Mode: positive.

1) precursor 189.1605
**> 50 %** 72.081 [C4H10N+] 84.081 [C5H10N+] 130.087 [C6H12NO2+]
**10–50 %** 60.081 [C3H10N+] 74.060 [C3H8NO+] 100.076 [C5H10NO+] 114.092 [C6H12NO+] 126.092 [C7H12NO+] 129.103 [C6H13N2O+] 144.102 [C7H14NO2+] 189.160 [C9H21N2O2+ precursor]
**≤ 10 %** 55.055 [C4H7+] 56.050 [C3H6N+] 70.066 [C4H8N+] 73.084 84.045 [C4H6NO+] 85.084 86.097 [C5H12N+] 87.044 [C4H7O2+] 98.071 101.060 [C5H9O2+] 114.067 120.066 128.071 130.050 131.090 144.139 [C8H18NO+] 172.097
Result: Composition C9H21N2O2+; not identified further. RT = 0.3 min

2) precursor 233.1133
**> 50 %** 72.081 [C4H10N+]
**10–50 %** 84.081 [C5H10N+] 86.097 [C5H12N+]
**≤ 10 %** 55.055 [C4H7+] 60.045 [C2H6NO+] 73.084 74.060 [C3H8NO+] 129.103 [C6H13N2O+] 130.087 [C6H12NO2+]
Result: C9H17N2O5+; most likely C9H16N2O5 as [M+H]+. No structure assigned. Likely class: Carboxylic acids and derivatives. RT = 0.3 min

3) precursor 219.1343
**> 50 %** 86.097 [C5H12N+]
**10–50 %** 72.081 [C4H10N+] 74.060 [C3H8NO+]
**≤ 10 %** 84.081 [C5H10N+] 87.100 148.061 [C5H10NO4+] 219.134 [C9H19N2O4+ precursor]
Result: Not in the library, but it fragments like Leu-Glu (CC(C)CC(N)C(=O)NC(CCC(=O)O)C(=O)O) offset by -42.0106 = -C2H2O. (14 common, 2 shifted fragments) Likely C9H18N2O4, observed as [M+H]+. The formula is firmer than the structure. RT = 0.3 min

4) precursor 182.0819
**> 50 %** 113.964 136.076 [C8H10NO+]
**10–50 %** 72.937 90.948 119.050 [C8H7O+] 123.044 [C7H7O2+] 131.975 141.959 147.045 [C9H7O2+] 150.055 [C8H8NO2+] 159.969 165.055 [C9H9O3+] 182.082 [C9H12NO3+ precursor]
**≤ 10 %** 56.943 86.097 91.054 [C7H7+] 95.060 112.087 130.967 137.080 148.977 166.050 [C8H8NO3+] 166.058
Result: Composition C9H12NO3+; not identified further. Likely class: Carboxylic acids and derivatives. Possibly formed in the source. RT = 0.5 min

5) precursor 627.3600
**> 50 %** 70.066 [C4H8N+] 627.358 [C26H47N10O8+ precursor]
**10–50 %** 84.045 [C4H6NO+] 86.097 [C5H12N+] 101.071 [C4H9N2O+] 112.087 [C5H10N3+] 115.087 [C5H11N2O+] 116.071 [C5H10NO2+] 158.093 [C6H12N3O2+] 175.120 [C6H15N4O2+] 184.109 [C8H14N3O2+] 195.077 [C9H11N2O3+] 212.104 [C9H14N3O3+] 226.119 [C10H16N3O3+] 305.124 306.110 323.135 [C14H19N4O5+]
**≤ 10 %** 60.056 72.081 [C4H10N+] 84.081 [C5H10N+] 110.071 [C5H8N3+] 129.103 [C6H13N2O+] 136.076 [C8H10NO+] 147.113 [C6H15N2O2+] 197.129 [C10H17N2O2+] 198.125 [C9H16N3O2+] 281.125 340.162 [C14H22N5O5+]
Result: C26H47N10O8+; most likely C26H46N10O8 as [M+H]+. No structure assigned. Likely class: Polypeptides. RT = 0.6 min

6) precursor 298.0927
**> 50 %** 70.066 [C4H8N+] 192.030 [C9H6NO4+] 262.071 [C13H12NO5+] 298.093 [C13H16NO7+ precursor]
**10–50 %** 72.081 [C4H10N+] 84.081 [C5H10N+] 86.097 [C5H12N+] 110.072 130.087 [C6H12NO2+] 136.076 [C8H10NO+] 178.087 [C10H12NO2+] 183.150 187.108 194.082 [C10H12NO3+] 218.045 [C11H8NO4+] 221.092 222.076 [C11H12NO4+] 232.061 [C12H10NO4+] 236.092 [C12H14NO4+] 239.103 244.061 [C13H10NO4+] 246.077 264.087 280.082 [C13H14NO6+]
**≤ 10 %** 87.044 [C4H7O2+] 114.067 116.071 [C5H10NO2+] 216.066 [C12H10NO3+]
Result: Ion formula probably C13H16NO7+. RT = 0.7 min

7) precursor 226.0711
**> 50 %** 70.065 [C4H8N+] 140.071 [C7H10NO2+] 180.066 [C9H10NO3+] 226.071 [C10H12NO5+ precursor]
**10–50 %** 69.070 [C5H9+] 72.081 84.045 [C4H6NO+] 84.081 84.960 86.097 87.044 [C4H7O2+] 110.072 113.964 114.957 120.081 [C8H10N+] 125.071 136.076 [C8H10NO+] 152.071 [C8H10NO2+] 161.970 162.007 163.940 181.951 182.082 [C9H12NO3+] 182.130 186.957 208.061 [C10H10NO4+] 209.092 209.129
Result: Ion formula probably C10H12NO5+. RT = 0.8 min

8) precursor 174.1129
**> 50 %** 100.076 [C5H10NO+]
**10–50 %** 60.056 70.066 [C4H8N+] 86.097 [C5H12N+] 88.022 106.992 116.071 [C5H10NO2+] 125.003 130.033 151.938 159.077
**≤ 10 %** 72.081 [C4H10N+] 84.081 [C5H10N+] 84.960 92.900 97.008 101.079 113.071 114.055 [C5H8NO2+] 115.087 118.066 128.071 [C6H10NO2+] 130.098 133.927 157.076 158.003 158.092 174.113 [C8H16NO3+ precursor]
Result: C8H16NO3+; most likely C8H15NO3 as [M+H]+. No structure assigned. RT = 1.0 min

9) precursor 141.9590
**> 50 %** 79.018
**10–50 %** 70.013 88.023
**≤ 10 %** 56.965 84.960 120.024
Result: No confident match or formula. RT = 1.0 min

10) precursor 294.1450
**> 50 %** 70.066 [C4H8N+] 72.081 [C4H10N+] 86.097 [C5H12N+] 114.067 [C4H8N3O+] 120.081 [C8H10N+] 164.093 166.087 [C9H12NO2+] 182.130 [C9H16N3O+] 276.135 [C14H18N3O3+]
**10–50 %** 83.061 [C4H7N2+] 84.045 [C4H6NO+] 84.081 [C5H10N+] 101.071 [C4H9N2O+] 112.087 [C5H10N3+] 129.103 [C6H13N2O+] 130.087 [C6H12NO2+] 136.076 [C8H10NO+] 147.113 [C6H15N2O2+] 183.075 231.113 [C13H15N2O2+] 277.119 [C14H17N2O4+] 277.138
**≤ 10 %** 74.060 [C3H8NO+] 110.072 [C5H8N3+] 121.085 177.103 [C10H13N2O+] 201.124 [C9H17N2O3+] 230.129 [C13H16N3O+]
Result: C14H20N3O4+; most likely C14H19N3O4 as [M+H]+. No structure assigned. RT = 1.0 min.
Possible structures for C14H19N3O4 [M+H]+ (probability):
0.44 Gln-Phe, NC(=O)CCC(N)C(=O)NC(Cc1ccccc1)C(=O)O
0.56 other

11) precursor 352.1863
**> 50 %** 72.081 [C4H10N+] 143.118 [C7H15N2O+]
**10–50 %** 70.066 [C4H8N+] 84.081 [C5H10N+] 86.097 [C5H12N+] 116.071 [C5H10NO2+] 120.081 [C8H10N+] 136.076 [C8H10NO+] 143.082 [C6H11N2O2+] 156.077 [C6H10N3O2+] 161.092 [C6H13N2O3+] 165.055 [C9H9O3+] 166.087 [C9H12NO2+] 171.113 [C8H15N2O2+] 182.082 [C9H12NO3+] 189.088 [C7H13N2O4+]
**≤ 10 %** 60.045 [C2H6NO+] 74.060 [C3H8NO+] 84.045 [C4H6NO+] 98.060 [C5H8NO+] 110.072 [C5H8N3+] 113.071 [C5H9N2O+] 129.103 [C6H13N2O+] 130.087 [C6H12NO2+] 144.122 147.113 [C6H15N2O2+] 253.119 [C12H17N2O4+] 352.188 [C17H26N3O5+ precursor]
Result: C17H26N3O5+; most likely C17H25N3O5 as [M+H]+. No structure assigned. Likely class: Polypeptides. RT = 1.3 min.
Possible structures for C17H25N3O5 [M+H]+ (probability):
0.51 Ala-Val-Tyr, CC(N)C(=O)NC(C(=O)NC(Cc1ccc(O)cc1)C(=O)O)C(C)C
0.10 Val-Ala-Tyr, CC(NC(=O)C(N)C(C)C)C(=O)NC(Cc1ccc(O)cc1)C(=O)O
0.08 Gly-Leu-Tyr, CC(C)CC(NC(=O)CN)C(=O)NC(Cc1ccc(O)cc1)C(=O)O
0.31 other

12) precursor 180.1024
**> 50 %** 120.081 [C8H10N+]
**10–50 %** 108.045 [C6H6NO+] 152.071 [C8H10NO2+]
**≤ 10 %** 56.965 106.065 [C7H8N+] 111.969 121.065 [C8H9O+] 121.084 134.060 [C8H8NO+] 180.102 [C10H14NO2+ precursor]
Result: C10H14NO2+; most likely C10H13NO2 as [M+H]+. No structure assigned. RT = 1.4 min.
Possible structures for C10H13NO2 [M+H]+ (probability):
0.06 N-[4-(2-hydroxyethyl)phenyl]acetamide, CC(=O)Nc1ccc(CCO)cc1
0.04 Methyl l-phenylalaninate, COC(=O)C(N)Cc1ccccc1
0.90 other

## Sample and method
Species: Mus musculus
Instrument: Q-Exactive
Material: feces
Genotype: Apoe knockout
Study: ApoEKO IHC mousegut
